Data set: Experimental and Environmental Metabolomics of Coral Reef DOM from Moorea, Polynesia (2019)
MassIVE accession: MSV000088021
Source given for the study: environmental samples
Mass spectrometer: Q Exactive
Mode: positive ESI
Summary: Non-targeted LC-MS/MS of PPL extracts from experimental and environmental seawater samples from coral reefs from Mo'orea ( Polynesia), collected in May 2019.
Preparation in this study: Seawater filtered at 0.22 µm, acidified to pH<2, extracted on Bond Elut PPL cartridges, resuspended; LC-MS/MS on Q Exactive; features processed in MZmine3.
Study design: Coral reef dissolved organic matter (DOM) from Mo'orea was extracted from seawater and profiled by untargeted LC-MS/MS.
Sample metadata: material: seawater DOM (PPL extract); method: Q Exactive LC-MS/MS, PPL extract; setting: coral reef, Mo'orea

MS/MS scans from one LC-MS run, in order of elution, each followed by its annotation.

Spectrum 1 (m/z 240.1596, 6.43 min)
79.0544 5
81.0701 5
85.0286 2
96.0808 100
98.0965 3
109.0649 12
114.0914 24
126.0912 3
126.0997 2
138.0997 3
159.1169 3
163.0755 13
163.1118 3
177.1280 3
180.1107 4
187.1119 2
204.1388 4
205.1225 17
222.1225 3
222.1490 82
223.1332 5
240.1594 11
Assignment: Ion formula C13H22NO3+; adduct and structure open. Estimated probability 1.00.
Annotated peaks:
  79.0544 C6H7+ loss of C7H15NO3
  81.0701 C6H9+ loss of C7H13NO3
  96.0808 C6H10N+ loss of C7H12O3
  109.0649 C7H9O+ loss of C6H13NO2
  114.0914 C6H12NO+ loss of C7H10O2
  163.0755 C10H11O2+ loss of C3H11NO
  204.1388 C13H18NO+ loss of 2 H2O
  205.1225 C13H17O2+ loss of H2O + NH3
  222.1490 C13H20NO2+ loss of H2O
  223.1332 C13H19O3+ loss of NH3
  240.1594 precursor

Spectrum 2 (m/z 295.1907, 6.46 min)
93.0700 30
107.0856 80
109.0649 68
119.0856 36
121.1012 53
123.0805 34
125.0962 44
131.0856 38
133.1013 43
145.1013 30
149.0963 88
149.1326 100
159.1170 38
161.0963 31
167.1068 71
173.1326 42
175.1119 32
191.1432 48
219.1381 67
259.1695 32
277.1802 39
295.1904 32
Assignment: Likely formula C17H26O4 ([M+H]+, ion C17H27O4+). Estimated probability 0.76.
Annotated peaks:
  93.0700 C7H9+
  107.0856 C8H11+ loss of C9H16O4
  109.0649 C7H9O+ loss of C10H18O3
  119.0856 C9H11+ loss of C8H16O4
  125.0962 C8H13O+ loss of C9H14O3
  131.0856 C10H11+ loss of C7H16O4
  133.1013 C10H13+ loss of C7H14O4
  145.1013 C11H13+ loss of C6H14O4
  149.0963 C10H13O+ loss of C7H14O3
  149.1326 C11H17+ loss of C6H10O4
  159.1170 C12H15+ loss of C5H12O4
  161.0963 C11H13O+ loss of C6H14O3
  167.1068 C10H15O2+ loss of C7H12O2
  173.1326 C13H17+ loss of C4H10O4
  175.1119 C12H15O+ loss of C5H12O3
  191.1432 C13H19O+ loss of C4H8O3
  219.1381 C14H19O2+ loss of C3H8O2
  259.1695 C17H23O2+ loss of 2 H2O
  277.1802 C17H25O3+ loss of H2O
  295.1904 precursor

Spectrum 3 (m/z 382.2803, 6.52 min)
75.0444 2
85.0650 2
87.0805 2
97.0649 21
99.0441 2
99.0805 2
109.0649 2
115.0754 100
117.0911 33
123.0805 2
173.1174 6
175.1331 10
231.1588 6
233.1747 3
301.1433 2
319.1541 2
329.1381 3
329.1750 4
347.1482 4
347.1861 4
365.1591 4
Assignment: Likely formula C18H36O7 ([M+NH4]+, ion C18H40NO7+). Likely class: Organooxygen compounds. Estimated probability 0.96.
Chance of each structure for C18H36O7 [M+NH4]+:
  CC(O)COC(C)COC(C)COC(C)COC(C)COCC1CO1 (in silico), p=0.07
  CC(O)COC(C)COCC(C)OCC(C)OCC1COC(C)(C)O1, p=0.04
  CC(=O)COCC(C)OCC(C)OCC(C)OCC(C)OCC(C)O (in silico), p=0.03
  none of these, p=0.86
Annotated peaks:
  97.0649 C6H9O+
  115.0754 C6H11O2+
  117.0911 C6H13O2+
  173.1174 C9H17O3+
  175.1331 C9H19O3+

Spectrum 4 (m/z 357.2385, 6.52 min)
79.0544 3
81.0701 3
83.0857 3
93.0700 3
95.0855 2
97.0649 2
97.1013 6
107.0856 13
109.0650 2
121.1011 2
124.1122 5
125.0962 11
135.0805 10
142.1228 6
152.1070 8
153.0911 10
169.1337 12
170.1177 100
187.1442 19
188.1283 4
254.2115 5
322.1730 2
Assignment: Likely formula C18H32N2O5 ([M+H]+, ion C18H33N2O5+). Estimated probability 0.92.
Chance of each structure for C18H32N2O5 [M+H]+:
  NC(=O)CCCCCCCC(=O)NC(=O)CCCCCCCC(=O)O (in silico), p=0.19
  none of these, p=0.81
Annotated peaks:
  97.1013 C7H13+
  107.0856 C8H11+
  124.1122 C8H14N+
  125.0962 C8H13O+
  135.0805 C9H11O+
  142.1228 C8H16NO+
  152.1070 C9H14NO+
  153.0911 C9H13O2+
  169.1337 C9H17N2O+ loss of C9H16O4
  170.1177 C9H16NO2+ loss of C9H17NO3
  187.1442 C9H19N2O2+ loss of C9H14O3
  188.1283 C9H18NO3+ loss of C9H15NO2
  254.2115 C15H28NO2+ loss of C3H5NO3

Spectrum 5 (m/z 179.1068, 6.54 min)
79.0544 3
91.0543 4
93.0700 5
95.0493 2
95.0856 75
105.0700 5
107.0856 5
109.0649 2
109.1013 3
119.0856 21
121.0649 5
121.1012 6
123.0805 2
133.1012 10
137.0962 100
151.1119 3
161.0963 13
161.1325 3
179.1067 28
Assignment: Ion formula C11H15O2+; adduct and structure open. Estimated probability 1.00.
Annotated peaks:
  93.0700 C7H9+ loss of C4H6O2
  95.0856 C7H11+ loss of C4H4O2
  105.0700 C8H9+ loss of C3H6O2
  107.0856 C8H11+ loss of C3H4O2
  119.0856 C9H11+ loss of C2H4O2
  121.0649 C8H9O+ loss of C3H6O
  133.1012 C10H13+ loss of CH2O2
  137.0962 C9H13O+ loss of C2H2O
  161.0963 C11H13O+ loss of H2O
  179.1067 precursor

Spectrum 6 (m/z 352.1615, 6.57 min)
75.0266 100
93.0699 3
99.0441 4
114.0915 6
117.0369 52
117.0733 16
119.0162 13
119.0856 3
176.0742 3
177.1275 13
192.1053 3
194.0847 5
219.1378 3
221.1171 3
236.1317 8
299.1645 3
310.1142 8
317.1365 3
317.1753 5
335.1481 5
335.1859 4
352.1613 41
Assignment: No annotation.

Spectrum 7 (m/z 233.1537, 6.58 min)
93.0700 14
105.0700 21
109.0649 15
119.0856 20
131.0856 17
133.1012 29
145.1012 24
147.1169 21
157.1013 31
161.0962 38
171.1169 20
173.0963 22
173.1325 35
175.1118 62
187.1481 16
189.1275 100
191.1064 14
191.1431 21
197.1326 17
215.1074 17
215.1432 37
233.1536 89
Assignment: Ion formula C15H21O2+; adduct and structure open. Estimated probability 1.00.
Annotated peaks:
  93.0700 C7H9+ loss of C8H12O2
  105.0700 C8H9+ loss of C7H12O2
  109.0649 C7H9O+ loss of C8H12O
  119.0856 C9H11+ loss of C6H10O2
  131.0856 C10H11+ loss of C5H10O2
  133.1012 C10H13+ loss of C5H8O2
  145.1012 C11H13+ loss of C4H8O2
  147.1169 C11H15+ loss of C4H6O2
  157.1013 C12H13+ loss of C3H8O2
  161.0962 C11H13O+ loss of C4H8O
  171.1169 C13H15+ loss of C2H6O2
  173.0963 C12H13O+ loss of C3H8O
  173.1325 C13H17+ loss of C2H4O2
  175.1118 C12H15O+ loss of C3H6O
  187.1481 C14H19+ loss of CH2O2
  189.1275 C13H17O+ loss of C2H4O
  191.1064 C12H15O2+ loss of C3H6
  191.1431 C13H19O+ loss of C2H2O
  197.1326 C15H17+ loss of 2 H2O
  215.1432 C15H19O+ loss of H2O
  233.1536 precursor

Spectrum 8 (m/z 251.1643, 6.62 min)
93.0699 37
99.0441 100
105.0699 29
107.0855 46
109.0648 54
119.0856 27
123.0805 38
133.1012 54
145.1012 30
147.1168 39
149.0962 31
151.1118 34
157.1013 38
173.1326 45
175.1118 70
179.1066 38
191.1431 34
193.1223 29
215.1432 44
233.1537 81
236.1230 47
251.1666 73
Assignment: No annotation.

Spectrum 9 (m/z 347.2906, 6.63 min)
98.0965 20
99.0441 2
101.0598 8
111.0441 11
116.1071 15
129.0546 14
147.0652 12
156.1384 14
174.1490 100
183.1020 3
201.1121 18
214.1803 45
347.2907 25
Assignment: Ion formula C18H39N2O4+; adduct and structure open. Estimated probability 0.97.
Annotated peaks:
  98.0965 C6H12N+
  101.0598 C5H9O2+
  111.0441 C6H7O2+
  116.1071 C6H14NO+
  129.0546 C6H9O3+
  147.0652 C6H11O4+
  156.1384 C9H18NO+ loss of C9H21NO3
  174.1490 C9H20NO2+ loss of C9H19NO2
  214.1803 C12H24NO2+ loss of C6H15NO2
  347.2907 precursor

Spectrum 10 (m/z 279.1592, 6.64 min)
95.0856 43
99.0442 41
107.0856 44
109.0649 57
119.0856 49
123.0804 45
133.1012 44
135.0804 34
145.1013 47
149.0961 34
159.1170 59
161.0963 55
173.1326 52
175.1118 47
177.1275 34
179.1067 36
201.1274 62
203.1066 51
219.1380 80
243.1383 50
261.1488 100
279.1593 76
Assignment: Likely formula C16H22O4 ([M+H]+, ion C16H23O4+). Estimated probability 0.86.
Annotated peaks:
  95.0856 C7H11+ loss of C9H12O4
  99.0442 C5H7O2+ loss of C11H16O2
  107.0856 C8H11+ loss of C8H12O4
  109.0649 C7H9O+ loss of C9H14O3
  119.0856 C9H11+ loss of C7H12O4
  133.1012 C10H13+ loss of C6H10O4
  135.0804 C9H11O+ loss of C7H12O3
  145.1013 C11H13+ loss of C5H10O4
  149.0961 C10H13O+ loss of C6H10O3
  159.1170 C12H15+ loss of C4H8O4
  161.0963 C11H13O+ loss of C5H10O3
  173.1326 C13H17+ loss of C3H6O4
  175.1118 C12H15O+ loss of C4H8O3
  177.1275 C12H17O+ loss of C4H6O3
  179.1067 C11H15O2+ loss of C5H8O2
  201.1274 C14H17O+ loss of C2H6O3
  203.1066 C13H15O2+ loss of C3H8O2
  219.1380 C14H19O2+ loss of C2H4O2
  243.1383 C16H19O2+ loss of 2 H2O
  261.1488 C16H21O3+ loss of H2O
  279.1593 precursor

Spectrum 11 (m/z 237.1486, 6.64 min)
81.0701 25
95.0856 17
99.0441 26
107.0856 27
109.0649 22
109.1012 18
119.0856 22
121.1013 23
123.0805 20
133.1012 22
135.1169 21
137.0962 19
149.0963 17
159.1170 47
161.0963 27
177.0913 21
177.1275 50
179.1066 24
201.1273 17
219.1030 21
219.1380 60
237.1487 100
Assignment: Ion formula C14H21O3+; adduct and structure open. Estimated probability 1.00.
Annotated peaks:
  81.0701 C6H9+ loss of C8H12O3
  95.0856 C7H11+ loss of C7H10O3
  99.0441 C5H7O2+ loss of C9H14O
  107.0856 C8H11+ loss of C6H10O3
  109.0649 C7H9O+ loss of C7H12O2
  109.1012 C8H13+ loss of C6H8O3
  119.0856 C9H11+ loss of C5H10O3
  133.1012 C10H13+ loss of C4H8O3
  135.1169 C10H15+ loss of C4H6O3
  137.0962 C9H13O+ loss of C5H8O2
  149.0963 C10H13O+ loss of C4H8O2
  159.1170 C12H15+ loss of C2H6O3
  161.0963 C11H13O+ loss of C3H8O2
  177.0913 C11H13O2+ loss of C3H8O
  177.1275 C12H17O+ loss of C2H4O2
  179.1066 C11H15O2+ loss of C3H6O
  201.1273 C14H17O+ loss of 2 H2O
  219.1380 C14H19O2+ loss of H2O
  237.1487 precursor

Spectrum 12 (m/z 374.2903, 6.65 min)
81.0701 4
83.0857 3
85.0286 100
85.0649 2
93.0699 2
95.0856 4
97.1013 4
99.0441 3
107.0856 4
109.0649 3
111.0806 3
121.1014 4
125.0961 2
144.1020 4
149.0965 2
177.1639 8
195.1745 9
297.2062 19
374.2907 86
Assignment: acylcarnitine; CAR 13:0;O; C20H39NO5; [M+H]+. The places of the oxygens and of any double bond are not determined.
Annotated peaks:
  85.0286 C4H5O2+
  97.1013 C7H13+
  144.1020 C7H14NO2+
  177.1639 C13H21+ loss of C7H19NO5
  195.1745 C13H23O+ loss of C7H17NO4
  297.2062 C17H29O4+ loss of C3H11NO
  374.2907 precursor
